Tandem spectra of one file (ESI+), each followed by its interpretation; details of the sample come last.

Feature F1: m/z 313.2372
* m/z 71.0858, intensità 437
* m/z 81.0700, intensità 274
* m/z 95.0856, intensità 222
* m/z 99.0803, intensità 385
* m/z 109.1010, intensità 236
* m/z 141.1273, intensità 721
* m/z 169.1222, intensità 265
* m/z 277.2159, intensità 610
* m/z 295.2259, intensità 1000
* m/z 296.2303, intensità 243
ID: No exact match. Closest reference: FA 18:2;O ([M+H]+ 297.2424), shifted by +15.9949 (+O). Ion C18H33O4+, neutral C18H32O4. Treat the relationship as a lead only. Eluted at 4.2 min.
Peak assignments: 295.2259 C18H31O3+ (H2O lost); 277.2159 C18H29O2+ (2 H2O lost); 169.1222 C10H17O2+; 109.1010 C8H13+; 99.0803 C6H11O+; 95.0856 C7H11+; 81.0700 C6H9+; 71.0858 C5H11+

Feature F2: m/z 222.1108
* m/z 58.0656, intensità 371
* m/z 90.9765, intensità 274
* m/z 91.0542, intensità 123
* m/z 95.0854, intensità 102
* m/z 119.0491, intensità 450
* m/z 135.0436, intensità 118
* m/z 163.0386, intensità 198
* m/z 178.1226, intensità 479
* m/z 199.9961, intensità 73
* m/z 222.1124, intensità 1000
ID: The ion is C12H16NO3+. Eluted at 4.2 min.
Peak assignments: 222.1124 C12H16NO3+ precursor; 178.1226 C11H16NO+ (CO2 lost); 163.0386 C9H7O3+ (C3H9N lost); 135.0436 C8H7O2+ (C4H9NO lost); 119.0491 C8H7O+; 95.0854 C7H11+; 91.0542 C7H7+; 58.0656 C3H8N+
Structure candidates for C12H16NO3 [M]+, most likely first: C[N+](C)(C)CC(=O)c1ccc(C(=O)O)cc1 (in silico): 0.10; C[N+](C)(C)C(C(=O)O)C(=O)c1ccccc1 (in silico): 0.10; not listed: 0.80

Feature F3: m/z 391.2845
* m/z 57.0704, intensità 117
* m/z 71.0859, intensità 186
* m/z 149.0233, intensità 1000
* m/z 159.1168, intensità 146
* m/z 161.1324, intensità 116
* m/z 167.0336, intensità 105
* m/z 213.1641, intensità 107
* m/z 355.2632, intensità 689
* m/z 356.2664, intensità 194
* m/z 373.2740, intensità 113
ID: The ion is C24H39O4+. Eluted at 4.4 min.
Peak assignments: 373.2740 C24H37O3+ (H2O lost); 355.2632 C24H35O2+ (2 H2O lost); 213.1641 C16H21+; 167.0336 C8H7O4+; 161.1324 C12H17+; 159.1168 C12H15+; 149.0233 C8H5O3+; 71.0859 C5H11+; 57.0704 C4H9+

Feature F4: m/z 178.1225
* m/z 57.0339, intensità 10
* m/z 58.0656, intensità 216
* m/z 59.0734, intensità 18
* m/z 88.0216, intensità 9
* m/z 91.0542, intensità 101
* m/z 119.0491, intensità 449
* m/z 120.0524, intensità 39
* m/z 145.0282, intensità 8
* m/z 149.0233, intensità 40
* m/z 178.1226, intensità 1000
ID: The ion is C11H16NO+. Eluted at 4.4 min.
Peak assignments: 178.1226 C11H16NO+ precursor; 119.0491 C8H7O+ (C3H9N lost); 91.0542 C7H7+ (C4H9NO lost); 58.0656 C3H8N+
Structure candidates for C11H16NO [M]+, most likely first: (3-formylphenyl)methyl-trimethylazanium, C[N+](C)(C)Cc1cccc(C=O)c1: 0.34; (2-formylphenyl)methyl-trimethylazanium, C[N+](C)(C)Cc1ccccc1C=O: 0.27; trimethyl(phenacyl)azanium, C[N+](C)(C)CC(=O)c1ccccc1: 0.16; (4-formylphenyl)methyl-trimethylazanium, C[N+](C)(C)Cc1ccc(C=O)cc1: 0.04; not listed: 0.19

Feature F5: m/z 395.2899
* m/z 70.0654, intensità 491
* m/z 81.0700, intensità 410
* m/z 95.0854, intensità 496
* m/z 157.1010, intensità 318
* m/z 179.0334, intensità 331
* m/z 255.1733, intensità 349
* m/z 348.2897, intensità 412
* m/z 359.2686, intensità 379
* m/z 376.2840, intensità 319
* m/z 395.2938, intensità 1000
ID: Tentative composition C22H39N2O4+. Eluted at 4.4 min.
Peak assignments: 395.2938 C22H39N2O4+ precursor; 359.2686 C22H35N2O2+ (2 H2O lost); 179.0334 C9H7O4+; 157.1010 C12H13+; 95.0854 C7H11+; 81.0700 C6H9+; 70.0654 C4H8N+

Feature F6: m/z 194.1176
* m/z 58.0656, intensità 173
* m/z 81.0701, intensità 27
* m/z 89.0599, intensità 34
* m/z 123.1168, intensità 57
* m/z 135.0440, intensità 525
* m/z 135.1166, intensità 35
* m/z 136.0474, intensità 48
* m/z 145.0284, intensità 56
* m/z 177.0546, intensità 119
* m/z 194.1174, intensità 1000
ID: The ion is C11H16NO2+. Eluted at 4.5 min.
Peak assignments: 194.1174 C11H16NO2+ precursor; 135.1166 C10H15+ (CHNO2 lost); 135.0440 C8H7O2+ (C3H9N lost); 123.1168 C9H15+ (C2HNO2 lost); 81.0701 C6H9+; 58.0656 C3H8N+
Structure candidates for C11H16NO2 [M]+, most likely first: (4-carboxyphenyl)methyl-trimethylazanium, C[N+](C)(C)Cc1ccc(C(=O)O)cc1: 0.15; not listed: 0.85

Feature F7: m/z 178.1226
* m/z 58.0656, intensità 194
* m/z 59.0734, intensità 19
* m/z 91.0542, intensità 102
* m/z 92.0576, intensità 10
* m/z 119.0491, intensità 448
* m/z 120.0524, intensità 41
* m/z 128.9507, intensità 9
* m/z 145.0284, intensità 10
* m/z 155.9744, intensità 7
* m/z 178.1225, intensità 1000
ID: The ion is C11H16NO+. Eluted at 4.5 min.
Peak assignments: 178.1225 C11H16NO+ precursor; 119.0491 C8H7O+ (C3H9N lost); 91.0542 C7H7+ (C4H9NO lost); 58.0656 C3H8N+
Structure candidates for C11H16NO [M]+, most likely first: (3-formylphenyl)methyl-trimethylazanium, C[N+](C)(C)Cc1cccc(C=O)c1: 0.34; (2-formylphenyl)methyl-trimethylazanium, C[N+](C)(C)Cc1ccccc1C=O: 0.27; trimethyl(phenacyl)azanium, C[N+](C)(C)CC(=O)c1ccccc1: 0.16; (4-formylphenyl)methyl-trimethylazanium, C[N+](C)(C)Cc1ccc(C=O)cc1: 0.04; not listed: 0.19

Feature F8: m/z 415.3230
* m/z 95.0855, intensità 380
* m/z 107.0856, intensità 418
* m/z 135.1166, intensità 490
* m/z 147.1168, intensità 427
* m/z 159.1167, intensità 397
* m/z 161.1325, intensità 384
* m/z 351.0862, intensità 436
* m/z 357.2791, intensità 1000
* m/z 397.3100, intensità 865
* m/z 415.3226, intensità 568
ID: The ion is C27H43O3+. Eluted at 4.6 min.
Peak assignments: 415.3226 C27H43O3+ precursor; 397.3100 C27H41O2+ (H2O lost); 357.2791 C24H37O2+ (C3H6O lost); 161.1325 C12H17+; 159.1167 C12H15+; 147.1168 C11H15+; 135.1166 C10H15+; 107.0856 C8H11+; 95.0855 C7H11+
Structure candidates for C27H46O5 [M+H-2H2O]+, most likely first: CC(CCC(=O)OCCCO)C1CCC2C3CCC4CC(O)CCC4(C)C3CC(O)C12C: 0.10; not listed: 0.90

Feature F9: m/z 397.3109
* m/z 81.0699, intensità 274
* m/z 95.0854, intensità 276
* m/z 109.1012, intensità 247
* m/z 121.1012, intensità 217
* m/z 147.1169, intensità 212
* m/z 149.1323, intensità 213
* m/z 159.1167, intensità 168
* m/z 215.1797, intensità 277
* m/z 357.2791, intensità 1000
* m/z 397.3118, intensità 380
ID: The ion is C27H41O2+. Eluted at 4.6 min.
Peak assignments: 397.3118 C27H41O2+ precursor; 357.2791 C24H37O2+ (C3H4 lost); 215.1797 C16H23+; 159.1167 C12H15+; 149.1323 C11H17+; 147.1169 C11H15+; 121.1012 C9H13+; 109.1012 C8H13+; 95.0854 C7H11+; 81.0699 C6H9+
Structure candidates, most likely first: 3beta,7alpha-Dihydroxy-5-cholestenoate, CC(CCCC(C)C1CCC2C3C(O)C=C4CC(O)CCC4(C)C3CCC12C)C(=O)O as [M+H-2H2O]+: 0.22; CC(CCCC(C)C1CCC2C3C=CC4=CC(O)CCC4(C)C3CCC12C)C(=O)O as [M+H-H2O]+: 0.04; 3beta,4beta-dihydroxycholest-5-en-26-oate, CC(CCCC(C)C1CCC2C3CC=C4C(O)C(O)CCC4(C)C3CCC12C)C(=O)O as [M+H-2H2O]+: 0.04; not listed: 0.70

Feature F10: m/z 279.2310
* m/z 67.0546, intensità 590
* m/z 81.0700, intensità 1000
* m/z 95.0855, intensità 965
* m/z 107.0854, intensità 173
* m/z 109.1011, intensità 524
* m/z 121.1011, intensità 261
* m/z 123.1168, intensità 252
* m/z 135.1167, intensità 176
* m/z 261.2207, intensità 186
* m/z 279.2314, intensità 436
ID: The ion is C18H31O2+. May be an in-source fragment. Eluted at 4.6 min.
Peak assignments: 279.2314 C18H31O2+ precursor; 261.2207 C18H29O+ (H2O lost); 135.1167 C10H15+; 123.1168 C9H15+; 121.1011 C9H13+; 109.1011 C8H13+; 107.0854 C8H11+; 95.0855 C7H11+; 81.0700 C6H9+; 67.0546 C5H7+

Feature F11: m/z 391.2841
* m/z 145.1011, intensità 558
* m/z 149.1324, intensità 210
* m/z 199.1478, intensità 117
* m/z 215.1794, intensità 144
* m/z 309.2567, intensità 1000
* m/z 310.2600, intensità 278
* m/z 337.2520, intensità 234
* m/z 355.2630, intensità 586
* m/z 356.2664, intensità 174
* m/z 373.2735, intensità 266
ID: [M+H]+, C24H38O4, CC(CCC(=O)O)C1CCC2C3CCC4CC(O)CCC4(C)C3CC(=O)C12C, 12-Ketolithocholic acid [level 2]. Eluted at 4.7 min.
Peak assignments: 373.2735 C24H37O3+ (H2O lost); 355.2630 C24H35O2+ (2 H2O lost); 337.2520 C24H33O+ (3 H2O lost); 309.2567 C23H33+ (CH6O4 lost); 215.1794 C16H23+; 199.1478 C15H19+; 149.1324 C11H17+; 145.1011 C11H13+

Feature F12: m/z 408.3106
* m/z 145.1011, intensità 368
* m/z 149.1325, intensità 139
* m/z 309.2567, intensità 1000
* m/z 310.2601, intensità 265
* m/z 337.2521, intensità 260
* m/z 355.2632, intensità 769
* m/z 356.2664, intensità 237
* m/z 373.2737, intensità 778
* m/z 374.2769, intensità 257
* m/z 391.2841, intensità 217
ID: Tentative: 12-Ketolithocholic acid (C24H38O4, [M+NH4]+), CC(CCC(=O)O)C1CCC2C3CCC4CC(O)CCC4(C)C3CC(=O)C12C, or a close isomer. Eluted at 4.7 min.
Peak assignments: 391.2841 C24H39O4+ (NH3 lost); 373.2737 C24H37O3+ (H2O + NH3 lost); 355.2632 C24H35O2+ (2 H2O + NH3 lost); 337.2521 C24H33O+ (H9NO3 lost); 309.2567 C23H33+ (CH9NO4 lost); 149.1325 C11H17+; 145.1011 C11H13+

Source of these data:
Organism or sample type: Mus musculus
Mass spectrometer: Q Exactive
Preparation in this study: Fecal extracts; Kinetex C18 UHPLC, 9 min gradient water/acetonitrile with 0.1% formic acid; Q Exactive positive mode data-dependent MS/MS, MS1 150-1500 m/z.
Method: C18 UHPLC, Q Exactive, positive mode
Strain: C57BL/6N
Material: feces
Project: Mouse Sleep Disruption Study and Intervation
